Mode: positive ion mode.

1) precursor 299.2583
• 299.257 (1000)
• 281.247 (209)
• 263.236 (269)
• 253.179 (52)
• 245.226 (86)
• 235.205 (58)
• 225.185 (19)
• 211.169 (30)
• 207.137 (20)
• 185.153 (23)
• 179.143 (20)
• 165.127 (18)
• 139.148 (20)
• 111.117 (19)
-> Ion formula probably C18H35O3+. (p = 0.80). Elutes at 27.3 min.
Fragment ions: m/z 111.117 C8H15+ | m/z 139.148 C10H19+ | m/z 185.153 C11H21O2+ | m/z 211.169 C13H23O2+ (C5H12O lost) | m/z 225.185 C14H25O2+ (C4H10O lost) | m/z 235.205 C16H27O+ (C2H8O2 lost) | m/z 245.226 C18H29+ (3 H2O lost) | m/z 263.236 C18H31O+ (2 H2O lost) | m/z 281.247 C18H33O2+ (H2O lost) | m/z 299.257 C18H35O3+ (precursor)

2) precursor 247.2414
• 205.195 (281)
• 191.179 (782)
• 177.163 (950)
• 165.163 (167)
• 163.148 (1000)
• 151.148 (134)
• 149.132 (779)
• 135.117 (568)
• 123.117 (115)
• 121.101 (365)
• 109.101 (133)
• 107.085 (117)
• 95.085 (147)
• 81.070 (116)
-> Ion formula C18H31+; adduct and structure open. (p = 1.00). Elutes at 26.4 min.
Fragment ions: m/z 81.070 C6H9+ | m/z 95.085 C7H11+ | m/z 107.085 C8H11+ | m/z 109.101 C8H13+ | m/z 121.101 C9H13+ | m/z 123.117 C9H15+ | m/z 135.117 C10H15+ | m/z 149.132 C11H17+ (C7H14 lost) | m/z 151.148 C11H19+ (C7H12 lost) | m/z 163.148 C12H19+ (C6H12 lost) | m/z 165.163 C12H21+ (C6H10 lost) | m/z 177.163 C13H21+ (C5H10 lost) | m/z 191.179 C14H23+ (C4H8 lost) | m/z 205.195 C15H25+ (C3H6 lost)

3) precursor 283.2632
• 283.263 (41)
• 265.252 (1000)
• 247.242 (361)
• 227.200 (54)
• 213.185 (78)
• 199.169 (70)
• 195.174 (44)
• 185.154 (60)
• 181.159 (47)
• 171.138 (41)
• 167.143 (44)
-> Ion formula C18H35O2+; adduct and structure open. (p = 1.00). Elutes at 26.2 min.
Fragment ions: m/z 167.143 C11H19O+ | m/z 171.138 C10H19O2+ | m/z 181.159 C12H21O+ | m/z 185.154 C11H21O2+ (C7H14 lost) | m/z 195.174 C13H23O+ (C5H12O lost) | m/z 199.169 C12H23O2+ (C6H12 lost) | m/z 213.185 C13H25O2+ (C5H10 lost) | m/z 227.200 C14H27O2+ (C4H8 lost) | m/z 247.242 C18H31+ (2 H2O lost) | m/z 265.252 C18H33O+ (H2O lost) | m/z 283.263 C18H35O2+ (precursor)

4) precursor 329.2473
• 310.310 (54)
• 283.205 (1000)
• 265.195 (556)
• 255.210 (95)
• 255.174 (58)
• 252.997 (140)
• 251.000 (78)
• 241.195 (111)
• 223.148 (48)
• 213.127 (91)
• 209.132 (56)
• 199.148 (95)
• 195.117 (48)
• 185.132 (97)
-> Ion formula C22H33O2+; adduct and structure open. (p = 0.95). Elutes at 26.7 min.
Fragment ions: m/z 185.132 C14H17+ | m/z 199.148 C15H19+ | m/z 213.127 C15H17O+ | m/z 241.195 C18H25+ (C4H8O2 lost) | m/z 255.174 C18H23O+ (C4H10O lost) | m/z 255.210 C19H27+ (C3H6O2 lost) | m/z 265.195 C20H25+ (C2H8O2 lost) | m/z 283.205 C20H27O+ (C2H6O lost)

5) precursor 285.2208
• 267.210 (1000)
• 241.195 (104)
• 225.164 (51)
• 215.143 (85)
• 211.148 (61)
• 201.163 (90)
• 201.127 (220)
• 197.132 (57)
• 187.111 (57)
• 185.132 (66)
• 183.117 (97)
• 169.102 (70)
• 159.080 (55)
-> Ion formula probably C20H29O+. (p = 0.82). Elutes at 29.0 min.
Fragment ions: m/z 159.080 C11H11O+ | m/z 169.102 C13H13+ | m/z 183.117 C14H15+ | m/z 185.132 C14H17+ | m/z 187.111 C13H15O+ (C7H14 lost) | m/z 197.132 C15H17+ (C5H12O lost) | m/z 201.127 C14H17O+ (C6H12 lost) | m/z 201.163 C15H21+ (C5H8O lost) | m/z 211.148 C16H19+ (C4H10O lost) | m/z 215.143 C15H19O+ (C5H10 lost) | m/z 225.164 C17H21+ (C3H8O lost) | m/z 241.195 C18H25+ (C2H4O lost) | m/z 267.210 C20H27+ (H2O lost)

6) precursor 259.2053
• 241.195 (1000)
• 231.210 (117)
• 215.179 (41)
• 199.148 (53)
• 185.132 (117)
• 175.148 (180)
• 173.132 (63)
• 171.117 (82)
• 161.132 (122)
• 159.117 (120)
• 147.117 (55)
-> Ion formula C18H27O+; adduct and structure open. (p = 0.99). Elutes at 27.1 min.
Fragment ions: m/z 147.117 C11H15+ | m/z 159.117 C12H15+ | m/z 161.132 C12H17+ (C6H10O lost) | m/z 171.117 C13H15+ (C5H12O lost) | m/z 173.132 C13H17+ (C5H10O lost) | m/z 175.148 C13H19+ (C5H8O lost) | m/z 185.132 C14H17+ (C4H10O lost) | m/z 199.148 C15H19+ (C3H8O lost) | m/z 215.179 C16H23+ (C2H4O lost) | m/z 231.210 C17H27+ (CO lost) | m/z 241.195 C18H25+ (H2O lost)

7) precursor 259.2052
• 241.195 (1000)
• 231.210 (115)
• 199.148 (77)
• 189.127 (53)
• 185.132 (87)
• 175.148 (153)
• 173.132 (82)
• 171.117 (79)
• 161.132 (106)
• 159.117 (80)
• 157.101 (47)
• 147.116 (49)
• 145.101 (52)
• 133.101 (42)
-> Ion formula C18H27O+; adduct and structure open. (p = 0.99). Elutes at 27.2 min.
Fragment ions: m/z 133.101 C10H13+ | m/z 145.101 C11H13+ | m/z 147.116 C11H15+ | m/z 157.101 C12H13+ | m/z 159.117 C12H15+ | m/z 161.132 C12H17+ (C6H10O lost) | m/z 171.117 C13H15+ (C5H12O lost) | m/z 173.132 C13H17+ (C5H10O lost) | m/z 175.148 C13H19+ (C5H8O lost) | m/z 185.132 C14H17+ (C4H10O lost) | m/z 189.127 C13H17O+ (C5H10 lost) | m/z 199.148 C15H19+ (C3H8O lost) | m/z 231.210 C17H27+ (CO lost) | m/z 241.195 C18H25+ (H2O lost)

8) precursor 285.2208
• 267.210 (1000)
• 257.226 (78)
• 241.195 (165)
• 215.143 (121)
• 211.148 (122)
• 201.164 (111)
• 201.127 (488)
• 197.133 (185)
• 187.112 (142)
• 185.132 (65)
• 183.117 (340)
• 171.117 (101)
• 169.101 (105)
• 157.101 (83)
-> Ion formula probably C20H29O+. (p = 0.82). Elutes at 29.0 min.
Fragment ions: m/z 157.101 C12H13+ | m/z 169.101 C13H13+ | m/z 171.117 C13H15+ | m/z 183.117 C14H15+ | m/z 185.132 C14H17+ | m/z 187.112 C13H15O+ (C7H14 lost) | m/z 197.133 C15H17+ (C5H12O lost) | m/z 201.127 C14H17O+ (C6H12 lost) | m/z 201.164 C15H21+ (C5H8O lost) | m/z 211.148 C16H19+ (C4H10O lost) | m/z 215.143 C15H19O+ (C5H10 lost) | m/z 241.195 C18H25+ (C2H4O lost) | m/z 257.226 C19H29+ (CO lost) | m/z 267.210 C20H27+ (H2O lost)

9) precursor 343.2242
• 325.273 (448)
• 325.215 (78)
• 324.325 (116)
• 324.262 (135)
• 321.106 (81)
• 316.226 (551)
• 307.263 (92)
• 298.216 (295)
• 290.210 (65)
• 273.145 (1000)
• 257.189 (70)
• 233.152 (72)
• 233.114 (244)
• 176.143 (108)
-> No confident match or formula. Elutes at 25.8 min.

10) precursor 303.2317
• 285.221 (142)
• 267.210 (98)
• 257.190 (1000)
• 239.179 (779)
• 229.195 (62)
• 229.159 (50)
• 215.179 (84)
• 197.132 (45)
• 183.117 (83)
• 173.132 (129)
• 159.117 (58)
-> Ion formula C20H31O2+; adduct and structure open. (p = 1.00). Elutes at 25.6 min.
Fragment ions: m/z 159.117 C12H15+ | m/z 173.132 C13H17+ | m/z 215.179 C16H23+ (C4H8O2 lost) | m/z 229.159 C16H21O+ (C4H10O lost) | m/z 229.195 C17H25+ (C3H6O2 lost) | m/z 239.179 C18H23+ (C2H8O2 lost) | m/z 257.190 C18H25O+ (C2H6O lost) | m/z 267.210 C20H27+ (2 H2O lost) | m/z 285.221 C20H29O+ (H2O lost)

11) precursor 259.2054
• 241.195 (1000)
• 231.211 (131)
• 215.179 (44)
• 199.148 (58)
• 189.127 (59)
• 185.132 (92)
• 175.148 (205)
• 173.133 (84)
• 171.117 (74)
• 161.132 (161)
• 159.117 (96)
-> Ion formula C18H27O+; adduct and structure open. (p = 0.99). Elutes at 26.9 min.
Fragment ions: m/z 159.117 C12H15+ | m/z 161.132 C12H17+ (C6H10O lost) | m/z 171.117 C13H15+ (C5H12O lost) | m/z 173.133 C13H17+ (C5H10O lost) | m/z 175.148 C13H19+ (C5H8O lost) | m/z 185.132 C14H17+ (C4H10O lost) | m/z 189.127 C13H17O+ (C5H10 lost) | m/z 199.148 C15H19+ (C3H8O lost) | m/z 215.179 C16H23+ (C2H4O lost) | m/z 231.211 C17H27+ (CO lost) | m/z 241.195 C18H25+ (H2O lost)

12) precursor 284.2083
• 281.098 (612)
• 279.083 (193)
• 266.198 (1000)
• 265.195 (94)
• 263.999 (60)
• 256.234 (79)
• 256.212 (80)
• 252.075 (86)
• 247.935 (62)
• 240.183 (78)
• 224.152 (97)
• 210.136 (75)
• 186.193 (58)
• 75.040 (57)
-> Unknown. Elutes at 27.1 min.

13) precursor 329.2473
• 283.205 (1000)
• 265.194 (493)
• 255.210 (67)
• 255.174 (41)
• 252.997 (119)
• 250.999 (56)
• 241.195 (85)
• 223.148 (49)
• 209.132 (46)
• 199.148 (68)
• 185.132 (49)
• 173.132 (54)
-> Ion formula C22H33O2+; adduct and structure open. (p = 0.95). Elutes at 27.4 min.
Fragment ions: m/z 173.132 C13H17+ | m/z 185.132 C14H17+ | m/z 199.148 C15H19+ | m/z 241.195 C18H25+ (C4H8O2 lost) | m/z 255.174 C18H23O+ (C4H10O lost) | m/z 255.210 C19H27+ (C3H6O2 lost) | m/z 265.194 C20H25+ (C2H8O2 lost) | m/z 283.205 C20H27O+ (C2H6O lost)

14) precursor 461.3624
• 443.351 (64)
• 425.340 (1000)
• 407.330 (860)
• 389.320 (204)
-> Ion formula C29H49O4+; adduct and structure open. (p = 1.00). Elutes at 28.0 min.
Fragment ions: m/z 389.320 C29H41+ (H8O4 lost) | m/z 407.330 C29H43O+ (3 H2O lost) | m/z 425.340 C29H45O2+ (2 H2O lost) | m/z 443.351 C29H47O3+ (H2O lost)

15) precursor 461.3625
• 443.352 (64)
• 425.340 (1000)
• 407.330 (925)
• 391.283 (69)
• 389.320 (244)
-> Ion formula C29H49O4+; adduct and structure open. (p = 1.00). Elutes at 28.1 min.
Fragment ions: m/z 389.320 C29H41+ (H8O4 lost) | m/z 391.283 C24H39O4+ (C5H10 lost) | m/z 407.330 C29H43O+ (3 H2O lost) | m/z 425.340 C29H45O2+ (2 H2O lost) | m/z 443.352 C29H47O3+ (H2O lost)

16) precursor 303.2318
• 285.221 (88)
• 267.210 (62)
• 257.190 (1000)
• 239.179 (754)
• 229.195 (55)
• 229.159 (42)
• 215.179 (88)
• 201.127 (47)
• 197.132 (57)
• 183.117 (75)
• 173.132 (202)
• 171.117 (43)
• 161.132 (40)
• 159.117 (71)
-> Ion formula C20H31O2+; adduct and structure open. (p = 1.00). Elutes at 25.7 min.
Fragment ions: m/z 159.117 C12H15+ | m/z 161.132 C12H17+ | m/z 171.117 C13H15+ | m/z 173.132 C13H17+ | m/z 201.127 C14H17O+ | m/z 215.179 C16H23+ (C4H8O2 lost) | m/z 229.159 C16H21O+ (C4H10O lost) | m/z 229.195 C17H25+ (C3H6O2 lost) | m/z 239.179 C18H23+ (C2H8O2 lost) | m/z 257.190 C18H25O+ (C2H6O lost) | m/z 267.210 C20H27+ (2 H2O lost) | m/z 285.221 C20H29O+ (H2O lost)

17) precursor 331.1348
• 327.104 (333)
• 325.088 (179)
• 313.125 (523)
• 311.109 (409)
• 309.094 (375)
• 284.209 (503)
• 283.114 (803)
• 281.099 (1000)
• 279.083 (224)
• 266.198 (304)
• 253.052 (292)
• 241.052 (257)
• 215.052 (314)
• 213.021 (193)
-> No annotation. Elutes at 27.0 min.

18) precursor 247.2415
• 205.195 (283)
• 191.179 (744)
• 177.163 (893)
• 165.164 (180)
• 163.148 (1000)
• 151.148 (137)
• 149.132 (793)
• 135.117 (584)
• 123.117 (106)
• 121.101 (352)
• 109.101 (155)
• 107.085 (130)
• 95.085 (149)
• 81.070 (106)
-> Ion formula C18H31+; adduct and structure open. (p = 1.00). Elutes at 26.4 min.
Fragment ions: m/z 81.070 C6H9+ | m/z 95.085 C7H11+ | m/z 107.085 C8H11+ | m/z 109.101 C8H13+ | m/z 121.101 C9H13+ | m/z 123.117 C9H15+ | m/z 135.117 C10H15+ | m/z 149.132 C11H17+ (C7H14 lost) | m/z 151.148 C11H19+ (C7H12 lost) | m/z 163.148 C12H19+ (C6H12 lost) | m/z 165.164 C12H21+ (C6H10 lost) | m/z 177.163 C13H21+ (C5H10 lost) | m/z 191.179 C14H23+ (C4H8 lost) | m/z 205.195 C15H25+ (C3H6 lost)

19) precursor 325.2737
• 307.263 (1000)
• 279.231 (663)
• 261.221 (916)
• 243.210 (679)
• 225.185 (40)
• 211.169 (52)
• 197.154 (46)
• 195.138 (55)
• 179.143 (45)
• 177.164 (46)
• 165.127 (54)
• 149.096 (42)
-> Ion formula C20H37O3+; adduct and structure open. (p = 1.00). Elutes at 28.3 min.
Fragment ions: m/z 149.096 C10H13O+ | m/z 165.127 C11H17O+ | m/z 177.164 C13H21+ | m/z 179.143 C12H19O+ | m/z 195.138 C12H19O2+ | m/z 197.154 C12H21O2+ | m/z 211.169 C13H23O2+ | m/z 225.185 C14H25O2+ | m/z 243.210 C18H27+ (C2H10O3 lost) | m/z 261.221 C18H29O+ (C2H8O2 lost) | m/z 279.231 C18H31O2+ (C2H6O lost) | m/z 307.263 C20H35O2+ (H2O lost)

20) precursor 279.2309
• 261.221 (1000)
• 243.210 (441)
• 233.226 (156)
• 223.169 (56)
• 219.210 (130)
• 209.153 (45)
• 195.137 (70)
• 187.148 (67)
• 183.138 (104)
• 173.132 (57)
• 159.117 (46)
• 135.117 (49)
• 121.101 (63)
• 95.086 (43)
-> Ion formula probably C18H31O2+. (p = 0.80). Elutes at 26.1 min.
Fragment ions: m/z 95.086 C7H11+ | m/z 121.101 C9H13+ | m/z 135.117 C10H15+ | m/z 183.138 C11H19O2+ (C7H12 lost) | m/z 195.137 C12H19O2+ (C6H12 lost) | m/z 209.153 C13H21O2+ (C5H10 lost) | m/z 219.210 C16H27+ (C2H4O2 lost) | m/z 223.169 C14H23O2+ (C4H8 lost) | m/z 233.226 C17H29+ (CH2O2 lost) | m/z 243.210 C18H27+ (2 H2O lost) | m/z 261.221 C18H29O+ (H2O lost)

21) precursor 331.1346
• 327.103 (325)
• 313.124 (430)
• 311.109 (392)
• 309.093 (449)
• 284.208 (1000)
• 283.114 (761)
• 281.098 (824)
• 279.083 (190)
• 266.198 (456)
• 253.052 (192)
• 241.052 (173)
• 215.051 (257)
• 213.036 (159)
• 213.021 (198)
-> No annotation. Elutes at 27.0 min.

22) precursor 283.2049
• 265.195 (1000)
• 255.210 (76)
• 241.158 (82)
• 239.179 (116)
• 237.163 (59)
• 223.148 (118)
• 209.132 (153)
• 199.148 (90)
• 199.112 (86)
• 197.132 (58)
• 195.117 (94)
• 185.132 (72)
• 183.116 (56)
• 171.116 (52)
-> Ion formula probably C20H27O+. (p = 0.80). Elutes at 27.2 min.
Fragment ions: m/z 171.116 C13H15+ | m/z 183.116 C14H15+ | m/z 185.132 C14H17+ (C6H10O lost) | m/z 195.117 C15H15+ (C5H12O lost) | m/z 197.132 C15H17+ (C5H10O lost) | m/z 199.112 C14H15O+ (C6H12 lost) | m/z 199.148 C15H19+ (C5H8O lost) | m/z 209.132 C16H17+ (C4H10O lost) | m/z 223.148 C17H19+ (C3H8O lost) | m/z 237.163 C18H21+ (C2H6O lost) | m/z 239.179 C18H23+ (C2H4O lost) | m/z 241.158 C17H21O+ (C3H6 lost) | m/z 255.210 C19H27+ (CO lost) | m/z 265.195 C20H25+ (H2O lost)

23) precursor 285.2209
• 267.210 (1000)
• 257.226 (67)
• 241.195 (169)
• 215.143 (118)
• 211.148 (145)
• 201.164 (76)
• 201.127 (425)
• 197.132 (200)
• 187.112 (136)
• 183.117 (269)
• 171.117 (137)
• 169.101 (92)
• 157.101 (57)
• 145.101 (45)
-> Ion formula probably C20H29O+. (p = 0.82). Elutes at 28.9 min.
Fragment ions: m/z 145.101 C11H13+ | m/z 157.101 C12H13+ | m/z 169.101 C13H13+ | m/z 171.117 C13H15+ | m/z 183.117 C14H15+ | m/z 187.112 C13H15O+ (C7H14 lost) | m/z 197.132 C15H17+ (C5H12O lost) | m/z 201.127 C14H17O+ (C6H12 lost) | m/z 201.164 C15H21+ (C5H8O lost) | m/z 211.148 C16H19+ (C4H10O lost) | m/z 215.143 C15H19O+ (C5H10 lost) | m/z 241.195 C18H25+ (C2H4O lost) | m/z 257.226 C19H29+ (CO lost) | m/z 267.210 C20H27+ (H2O lost)

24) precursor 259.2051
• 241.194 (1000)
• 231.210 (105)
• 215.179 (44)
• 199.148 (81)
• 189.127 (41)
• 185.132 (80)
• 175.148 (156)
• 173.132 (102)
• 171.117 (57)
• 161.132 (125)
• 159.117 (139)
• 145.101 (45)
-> Ion formula C18H27O+; adduct and structure open. (p = 0.99). Elutes at 27.0 min.
Fragment ions: m/z 145.101 C11H13+ | m/z 159.117 C12H15+ | m/z 161.132 C12H17+ (C6H10O lost) | m/z 171.117 C13H15+ (C5H12O lost) | m/z 173.132 C13H17+ (C5H10O lost) | m/z 175.148 C13H19+ (C5H8O lost) | m/z 185.132 C14H17+ (C4H10O lost) | m/z 189.127 C13H17O+ (C5H10 lost) | m/z 199.148 C15H19+ (C3H8O lost) | m/z 215.179 C16H23+ (C2H4O lost) | m/z 231.210 C17H27+ (CO lost) | m/z 241.194 C18H25+ (H2O lost)

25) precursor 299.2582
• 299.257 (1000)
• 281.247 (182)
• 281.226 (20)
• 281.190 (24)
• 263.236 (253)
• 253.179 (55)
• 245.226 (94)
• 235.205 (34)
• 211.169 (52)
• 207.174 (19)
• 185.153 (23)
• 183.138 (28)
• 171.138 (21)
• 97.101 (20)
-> Ion formula probably C18H35O3+. (p = 0.80). Elutes at 27.5 min.
Fragment ions: m/z 97.101 C7H13+ | m/z 171.138 C10H19O2+ | m/z 183.138 C11H19O2+ | m/z 185.153 C11H21O2+ | m/z 211.169 C13H23O2+ (C5H12O lost) | m/z 235.205 C16H27O+ (C2H8O2 lost) | m/z 245.226 C18H29+ (3 H2O lost) | m/z 263.236 C18H31O+ (2 H2O lost) | m/z 281.247 C18H33O2+ (H2O lost) | m/z 299.257 C18H35O3+ (precursor)

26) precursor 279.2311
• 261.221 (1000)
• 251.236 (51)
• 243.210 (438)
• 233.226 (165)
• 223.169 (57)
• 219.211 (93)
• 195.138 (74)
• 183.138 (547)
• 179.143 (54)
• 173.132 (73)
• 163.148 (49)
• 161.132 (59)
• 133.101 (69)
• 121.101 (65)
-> Ion formula probably C18H31O2+. (p = 0.80). Elutes at 25.9 min.
Fragment ions: m/z 121.101 C9H13+ | m/z 133.101 C10H13+ | m/z 161.132 C12H17+ | m/z 163.148 C12H19+ | m/z 179.143 C12H19O+ | m/z 183.138 C11H19O2+ (C7H12 lost) | m/z 195.138 C12H19O2+ (C6H12 lost) | m/z 219.211 C16H27+ (C2H4O2 lost) | m/z 223.169 C14H23O2+ (C4H8 lost) | m/z 233.226 C17H29+ (CH2O2 lost) | m/z 243.210 C18H27+ (2 H2O lost) | m/z 251.236 C17H31O+ (CO lost) | m/z 261.221 C18H29O+ (H2O lost)

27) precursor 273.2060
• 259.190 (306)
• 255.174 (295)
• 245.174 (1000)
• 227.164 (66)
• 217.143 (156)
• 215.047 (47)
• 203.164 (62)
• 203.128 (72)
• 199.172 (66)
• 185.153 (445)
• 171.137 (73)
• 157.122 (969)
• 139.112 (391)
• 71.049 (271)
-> C15H29O4+; most likely C15H28O4 as [M+H]+. No structure assigned. Class: Fatty Acyls. (p = 0.98). Elutes at 25.6 min.
Fragment ions: m/z 71.049 C4H7O+ | m/z 139.112 C9H15O+ | m/z 157.122 C9H17O2+ | m/z 171.137 C10H19O2+ | m/z 185.153 C11H21O2+ (C4H8O2 lost) | m/z 203.128 C10H19O4+ (C5H10 lost) | m/z 203.164 C11H23O3+ (C4H6O lost) | m/z 217.143 C11H21O4+ (C4H8 lost) | m/z 227.164 C13H23O3+ (C2H6O lost) | m/z 245.174 C13H25O4+ (C2H4 lost) | m/z 259.190 C14H27O4+ (CH2 lost)

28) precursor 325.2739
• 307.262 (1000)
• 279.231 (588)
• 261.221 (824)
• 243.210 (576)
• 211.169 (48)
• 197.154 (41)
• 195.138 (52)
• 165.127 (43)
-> Ion formula C20H37O3+; adduct and structure open. Class: Fatty Acyls. (p = 1.00). Elutes at 28.2 min.
Fragment ions: m/z 165.127 C11H17O+ | m/z 195.138 C12H19O2+ | m/z 197.154 C12H21O2+ | m/z 211.169 C13H23O2+ | m/z 243.210 C18H27+ (C2H10O3 lost) | m/z 261.221 C18H29O+ (C2H8O2 lost) | m/z 279.231 C18H31O2+ (C2H6O lost) | m/z 307.262 C20H35O2+ (H2O lost)

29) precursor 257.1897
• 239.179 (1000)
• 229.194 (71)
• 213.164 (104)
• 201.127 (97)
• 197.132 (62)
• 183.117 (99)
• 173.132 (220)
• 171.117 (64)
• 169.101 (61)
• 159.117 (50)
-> Ion formula probably C18H25O+. (p = 0.78). Elutes at 25.6 min.
Fragment ions: m/z 159.117 C12H15+ (C6H10O lost) | m/z 169.101 C13H13+ (C5H12O lost) | m/z 171.117 C13H15+ (C5H10O lost) | m/z 173.132 C13H17+ (C5H8O lost) | m/z 183.117 C14H15+ (C4H10O lost) | m/z 197.132 C15H17+ (C3H8O lost) | m/z 201.127 C14H17O+ (C4H8 lost) | m/z 213.164 C16H21+ (C2H4O lost) | m/z 229.194 C17H25+ (CO lost) | m/z 239.179 C18H23+ (H2O lost)

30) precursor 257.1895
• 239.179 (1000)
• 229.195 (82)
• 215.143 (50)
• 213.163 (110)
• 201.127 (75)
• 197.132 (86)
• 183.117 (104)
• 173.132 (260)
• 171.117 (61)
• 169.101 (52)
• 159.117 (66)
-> Ion formula probably C18H25O+. (p = 0.78). Elutes at 25.7 min.
Fragment ions: m/z 159.117 C12H15+ (C6H10O lost) | m/z 169.101 C13H13+ (C5H12O lost) | m/z 171.117 C13H15+ (C5H10O lost) | m/z 173.132 C13H17+ (C5H8O lost) | m/z 183.117 C14H15+ (C4H10O lost) | m/z 197.132 C15H17+ (C3H8O lost) | m/z 201.127 C14H17O+ (C4H8 lost) | m/z 213.163 C16H21+ (C2H4O lost) | m/z 215.143 C15H19O+ (C3H6 lost) | m/z 229.195 C17H25+ (CO lost) | m/z 239.179 C18H23+ (H2O lost)

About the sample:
Listed for the study as a whole: microalgae, Cladophora, Ascophyllum nodosum, Saccorhiza polyschides
MS platform: LTQ Orbitrap
Preparation in this study: Cultures with HP-20 resin, cells and resin extracted with ethyl acetate, dissolved in methanol at 1 mg/mL; ACE C18 column, water/acetonitrile with 0.1% formic acid gradient, LTQ Orbitrap, positive ESI, data-dependent MS/MS.
This injection: extract: ethyl acetate
Data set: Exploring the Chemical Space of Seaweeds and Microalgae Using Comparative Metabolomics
